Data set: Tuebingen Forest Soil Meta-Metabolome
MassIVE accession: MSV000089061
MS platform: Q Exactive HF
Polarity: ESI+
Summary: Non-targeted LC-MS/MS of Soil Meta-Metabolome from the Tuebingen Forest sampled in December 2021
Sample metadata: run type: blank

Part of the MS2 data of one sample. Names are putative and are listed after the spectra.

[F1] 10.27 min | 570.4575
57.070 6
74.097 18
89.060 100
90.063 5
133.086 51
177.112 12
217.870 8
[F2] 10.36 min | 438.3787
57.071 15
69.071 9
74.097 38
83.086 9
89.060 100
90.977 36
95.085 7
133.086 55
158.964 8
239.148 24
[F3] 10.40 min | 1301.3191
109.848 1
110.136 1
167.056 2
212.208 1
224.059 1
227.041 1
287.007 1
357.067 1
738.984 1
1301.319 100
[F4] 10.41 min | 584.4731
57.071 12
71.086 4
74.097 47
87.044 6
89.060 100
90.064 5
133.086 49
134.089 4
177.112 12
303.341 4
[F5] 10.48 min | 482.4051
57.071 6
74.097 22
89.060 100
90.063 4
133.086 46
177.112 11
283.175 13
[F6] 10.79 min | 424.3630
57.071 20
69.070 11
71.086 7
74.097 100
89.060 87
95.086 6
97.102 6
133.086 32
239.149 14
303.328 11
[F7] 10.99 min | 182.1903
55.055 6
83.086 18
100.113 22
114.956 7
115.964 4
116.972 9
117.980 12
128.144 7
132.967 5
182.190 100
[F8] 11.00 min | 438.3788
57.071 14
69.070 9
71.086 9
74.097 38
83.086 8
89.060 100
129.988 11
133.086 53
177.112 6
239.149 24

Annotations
F1 (570.4575): Ion C29H64NO9+, likely [M+NH4]+ of C29H60O9; structure open. Confidence 0.93.
Peak assignments: 57.070 C4H9+ | 89.060 C4H9O2+ | 133.086 C6H13O3+ | 177.112 C8H17O4+
Possible structures for C29H60O9 [M+NH4]+ (probability): CCCCCCCCCCCC(C)OCCOCCOCCOCCOCCOCCOCCOCCO (0.26) | CCCCCCCCCCCCCOCCOCCOCCOCCOCCOCCOCCOCCO (0.14) | CCCCCCCCCCC(CC)OCCOCCOCCOCCOCCOCCOCCOCCO (in silico) (0.04) | CCCCCCC(CCCCCC)OCCOCCOCCOCCOCCOCCOCCOCCO (in silico) (0.03) | something else (0.53)
F2 (438.3787): The ion is C23H52NO6+. Confidence 0.97.
Peak assignments: 57.071 C4H9+ | 69.071 C5H9+ | 83.086 C6H11+ | 95.085 C7H11+
F3 (1301.3191): No annotation.
F4 (584.4731): The ion is C30H66NO9+. Class: Organooxygen compounds.
Peak assignments: 57.071 C4H9+ | 71.086 C5H11+ | 87.044 C4H7O2+ | 89.060 C4H9O2+ | 133.086 C6H13O3+ | 177.112 C8H17O4+
F5 (482.4051): The ion is C25H56NO7+. Class: Organooxygen compounds. Confidence 0.95.
Peak assignments: 57.071 C4H9+ | 283.175 C12H27O7+
F6 (424.3630): The ion is C22H50NO6+.
Peak assignments: 57.071 C4H9+ | 69.070 C5H9+ | 71.086 C5H11+ | 95.086 C7H11+ | 97.102 C7H13+ | 239.149 C10H23O6+
F7 (182.1903): The ion is C12H24N+.
Peak assignments: 55.055 C4H7+ | 83.086 C6H11+ | 100.113 C6H14N+ | 128.144 C8H18N+ | 182.190 C12H24N+ (precursor)
F8 (438.3788): The ion is C23H52NO6+. Confidence 0.97.
Peak assignments: 57.071 C4H9+ | 69.070 C5H9+ | 71.086 C5H11+ | 83.086 C6H11+ | 239.149 C10H23O6+
